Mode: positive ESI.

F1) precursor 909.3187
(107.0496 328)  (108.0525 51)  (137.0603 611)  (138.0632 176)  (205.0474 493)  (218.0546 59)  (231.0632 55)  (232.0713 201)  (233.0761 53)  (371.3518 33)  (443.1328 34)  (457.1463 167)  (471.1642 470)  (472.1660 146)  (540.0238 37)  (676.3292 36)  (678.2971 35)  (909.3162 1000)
Unassigned. RT 822 s.

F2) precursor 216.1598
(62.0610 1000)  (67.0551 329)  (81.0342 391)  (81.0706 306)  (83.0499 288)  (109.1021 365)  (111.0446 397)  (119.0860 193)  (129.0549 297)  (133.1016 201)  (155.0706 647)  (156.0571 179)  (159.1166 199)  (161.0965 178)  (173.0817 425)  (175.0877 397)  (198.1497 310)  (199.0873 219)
Likely formula C11H21NO3 ([M+H]+, ion C11H22NO3+). (p = 0.91). RT 821 s.
Peak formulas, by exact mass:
198.1497 C11H20NO2+ (H2O lost)
133.1016 C10H13+ (CH9NO3 lost)
129.0549 C6H9O3+ (C5H13N lost)
119.0860 C9H11+ (C2H11NO3 lost)
111.0446 C6H7O2+ (C5H15NO lost)
109.1021 C8H13+ (C3H9NO3 lost)
83.0499 C5H7O+ (C6H15NO2 lost)
81.0706 C6H9+ (C5H13NO3 lost)
81.0342 C5H5O+ (C6H17NO2 lost)
67.0551 C5H7+ (C6H15NO3 lost)
62.0610 C2H8NO+ (C9H14O2 lost)

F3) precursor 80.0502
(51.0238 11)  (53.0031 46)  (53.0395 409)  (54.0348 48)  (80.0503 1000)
No confident match or formula. RT 821 s.

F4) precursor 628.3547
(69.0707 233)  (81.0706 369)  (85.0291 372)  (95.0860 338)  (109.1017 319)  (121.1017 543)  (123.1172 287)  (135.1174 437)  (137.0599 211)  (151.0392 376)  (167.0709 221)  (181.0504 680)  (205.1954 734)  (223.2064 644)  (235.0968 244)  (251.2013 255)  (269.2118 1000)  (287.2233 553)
Likely formula C28H50O14 ([M+NH4]+, ion C28H54NO14+). (p = 0.96). RT 821 s.
Peak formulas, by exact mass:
287.2233 C16H31O4+
269.2118 C16H29O3+
251.2013 C16H27O2+
223.2064 C15H27O+
205.1954 C15H25+
181.0504 C9H9O4+
167.0709 C9H11O3+
151.0392 C8H7O3+
137.0599 C8H9O2+
135.1174 C10H15+
123.1172 C9H15+
121.1017 C9H13+
109.1017 C8H13+
95.0860 C7H11+
85.0291 C4H5O2+
81.0706 C6H9+
69.0707 C5H9+
Candidates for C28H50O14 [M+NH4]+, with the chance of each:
O=C(CCCCCCCCCCCCCCC(=O)OC1OC(CO)C(O)C(O)C1O)OC1OC(CO)C(O)C(O)C1O (in silico): 9%
O=C(O)CCCCCCCCCCCCCCC(=O)OC1OC(CO)C(O)C(O)C1OC1OC(CO)C(O)C(O)C1O (in silico): 3%
none of these: 88%

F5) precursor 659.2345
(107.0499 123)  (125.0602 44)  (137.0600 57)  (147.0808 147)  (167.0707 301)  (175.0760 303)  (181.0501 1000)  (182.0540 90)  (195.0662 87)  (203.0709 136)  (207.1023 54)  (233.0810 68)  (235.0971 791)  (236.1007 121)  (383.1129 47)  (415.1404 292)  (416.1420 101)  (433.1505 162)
Likely formula C33H38O14 ([M+H]+, ion C33H39O14+). Likely class: Furanoid lignans. (p = 0.95). RT 825 s.
Peak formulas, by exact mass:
433.1505 C22H25O9+
415.1404 C22H23O8+
235.0971 C13H15O4+
207.1023 C12H15O3+
203.0709 C12H11O3+
195.0662 C10H11O4+
181.0501 C9H9O4+
175.0760 C11H11O2+
167.0707 C9H11O3+
147.0808 C10H11O+
137.0600 C8H9O2+
125.0602 C7H9O2+
107.0499 C7H7O+

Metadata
Sample origin: Cyrtopodium glutiniferum
Acquired on: Q Exactive Plus
Preparation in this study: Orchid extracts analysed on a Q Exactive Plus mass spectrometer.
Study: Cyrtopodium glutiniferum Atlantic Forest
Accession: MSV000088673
